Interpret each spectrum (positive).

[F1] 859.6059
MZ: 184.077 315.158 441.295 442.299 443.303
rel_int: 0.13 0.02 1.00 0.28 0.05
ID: Ion formula C52H84NaO8+; adduct and structure open. Retention 8.5 min.

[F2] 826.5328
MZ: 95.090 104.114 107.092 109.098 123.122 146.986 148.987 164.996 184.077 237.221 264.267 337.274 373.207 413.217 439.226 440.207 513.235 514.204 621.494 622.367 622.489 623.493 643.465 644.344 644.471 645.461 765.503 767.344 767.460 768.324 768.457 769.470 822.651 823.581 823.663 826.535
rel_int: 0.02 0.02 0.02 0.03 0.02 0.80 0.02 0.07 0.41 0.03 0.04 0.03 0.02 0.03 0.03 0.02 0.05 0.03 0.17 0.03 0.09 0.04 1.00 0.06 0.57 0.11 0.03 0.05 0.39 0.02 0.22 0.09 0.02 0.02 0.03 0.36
annotation: - - - - - - - - - - - - - - - - [C27H39NaO6P+] - - - - - - - - - - - [C43H69NaO8P+ (C3H9N lost)] - [C42H68NNaO8P+ (C4H10 lost)] [C43H71NaO8P+ (C3H7N lost)] - - - [C46H78NNaO8P+ (precursor)]
ID: Likely formula C46H78NO8P ([M+Na]+, ion C46H78NNaO8P+). Retention 9.5 min.

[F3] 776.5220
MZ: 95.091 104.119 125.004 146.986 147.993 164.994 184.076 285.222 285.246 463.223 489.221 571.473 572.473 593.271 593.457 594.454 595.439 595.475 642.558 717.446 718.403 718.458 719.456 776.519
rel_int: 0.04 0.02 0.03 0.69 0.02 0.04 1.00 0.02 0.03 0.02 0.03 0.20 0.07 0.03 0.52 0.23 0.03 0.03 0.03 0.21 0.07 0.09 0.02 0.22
annotation: - - - - - - - - - - - - [C31H68NNaO4P+] - - - - - - [C39H67NaO8P+ (C3H9N lost)] - - - [C42H76NNaO8P+ (precursor)]
ID: Ion formula C42H76NNaO8P+; adduct and structure open. Retention 11.0 min.

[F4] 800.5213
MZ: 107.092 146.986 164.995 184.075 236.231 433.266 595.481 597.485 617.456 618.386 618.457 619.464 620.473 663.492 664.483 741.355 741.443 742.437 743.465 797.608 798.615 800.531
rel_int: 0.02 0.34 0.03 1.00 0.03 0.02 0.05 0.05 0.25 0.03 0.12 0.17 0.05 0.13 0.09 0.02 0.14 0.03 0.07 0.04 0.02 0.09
annotation: - - - - - - - - - - - - - - - - [C41H67NaO8P+ (C3H9N lost)] - [C41H69NaO8P+ (C3H7N lost)] - - -
ID: Ion formula C44H76NNaO8P+; adduct and structure open. Retention 9.6 min.

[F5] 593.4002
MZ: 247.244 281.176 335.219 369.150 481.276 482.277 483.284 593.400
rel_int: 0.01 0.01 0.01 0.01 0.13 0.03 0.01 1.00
annotation: - [C16H25O4+] - [C16H26NaO8+] [C24H42NaO8+] - - [C32H58NaO8+ (precursor)]
ID: Likely formula C32H58O8 ([M+Na]+, ion C32H58NaO8+). Retention 8.4 min.

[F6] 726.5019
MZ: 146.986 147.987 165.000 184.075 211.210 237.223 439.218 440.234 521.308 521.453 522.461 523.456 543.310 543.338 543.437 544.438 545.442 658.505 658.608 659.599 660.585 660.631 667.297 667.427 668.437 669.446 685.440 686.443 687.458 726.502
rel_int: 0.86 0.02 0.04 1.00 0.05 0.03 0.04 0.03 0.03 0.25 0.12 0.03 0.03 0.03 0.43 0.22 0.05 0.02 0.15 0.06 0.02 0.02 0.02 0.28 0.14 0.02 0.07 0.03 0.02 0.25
annotation: - - - - - - - - - - - - - - - - - - - - - - - [C35H65NaO8P+ (C3H9N lost)] - - - - - [C38H74NNaO8P+ (precursor)]
ID: Formula only (level 4): ion C38H74NNaO8P+; adduct uncertain. Retention 12.1 min.

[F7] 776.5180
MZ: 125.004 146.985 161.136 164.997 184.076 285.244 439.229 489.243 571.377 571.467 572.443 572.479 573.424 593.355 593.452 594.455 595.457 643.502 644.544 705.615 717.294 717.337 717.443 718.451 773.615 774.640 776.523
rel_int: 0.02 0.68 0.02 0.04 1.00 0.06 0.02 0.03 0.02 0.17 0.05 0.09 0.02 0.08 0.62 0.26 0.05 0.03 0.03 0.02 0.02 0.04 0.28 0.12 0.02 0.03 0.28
annotation: - [C4H4O4P+] - - - [C17H33O3+] - - - - - - - - - - - - - - - - [C39H67NaO8P+ (C3H9N lost)] - - - [C42H76NNaO8P+ (precursor)]
ID: Ion formula C42H76NNaO8P+; adduct and structure open. Retention 10.4 min.

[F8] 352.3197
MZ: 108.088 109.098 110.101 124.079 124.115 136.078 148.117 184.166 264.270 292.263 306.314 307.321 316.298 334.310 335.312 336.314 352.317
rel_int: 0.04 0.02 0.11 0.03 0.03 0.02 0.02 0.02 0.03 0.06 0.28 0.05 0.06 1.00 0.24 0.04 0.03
annotation: - - - - - - - - - [C19H34NO+ (C3H8O lost)] [C21H40N+ (CH2O2 lost)] - [C22H38N+ (2 H2O lost)] [C22H40NO+ (H2O lost)] - - [C22H42NO2+ (precursor)]
ID: Ion formula C22H42NO2+; adduct and structure open. Retention 8.1 min.

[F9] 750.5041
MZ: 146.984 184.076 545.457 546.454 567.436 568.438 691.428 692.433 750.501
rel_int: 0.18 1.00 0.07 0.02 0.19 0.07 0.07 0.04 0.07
annotation: [C4H4O4P+] - - - - - [C37H65NaO8P+ (C3H9N lost)] - [C40H74NNaO8P+ (precursor)]
ID: Ion formula C40H74NNaO8P+; adduct and structure open. Class: Glycerophospholipids. Retention 9.1 min.

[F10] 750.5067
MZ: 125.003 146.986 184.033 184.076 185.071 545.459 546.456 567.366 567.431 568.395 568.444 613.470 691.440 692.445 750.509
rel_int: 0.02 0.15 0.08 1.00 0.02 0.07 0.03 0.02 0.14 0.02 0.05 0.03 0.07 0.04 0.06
annotation: - - - - - [C35H61O4+] - - - - - - - - [C40H74NNaO8P+ (precursor)]
ID: Ion formula C40H74NNaO8P+; adduct and structure open. Retention 9.7 min.

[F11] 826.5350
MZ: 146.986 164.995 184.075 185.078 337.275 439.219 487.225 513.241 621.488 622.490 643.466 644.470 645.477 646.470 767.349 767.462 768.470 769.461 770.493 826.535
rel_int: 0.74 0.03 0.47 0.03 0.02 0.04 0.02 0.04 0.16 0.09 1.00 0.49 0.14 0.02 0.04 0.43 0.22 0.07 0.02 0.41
annotation: - - - - - - - - - - - - - - - [C43H69NaO8P+ (C3H9N lost)] - - - [C46H78NNaO8P+ (precursor)]
ID: Likely formula C46H78NO8P ([M+Na]+, ion C46H78NNaO8P+). Retention 8.9 min.

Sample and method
Source given for the study: animalia
MS platform: maXis
Preparation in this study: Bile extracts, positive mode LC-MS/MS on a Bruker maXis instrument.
Material: bile
Method: positive mode LC-MS/MS, maXis
Dataset: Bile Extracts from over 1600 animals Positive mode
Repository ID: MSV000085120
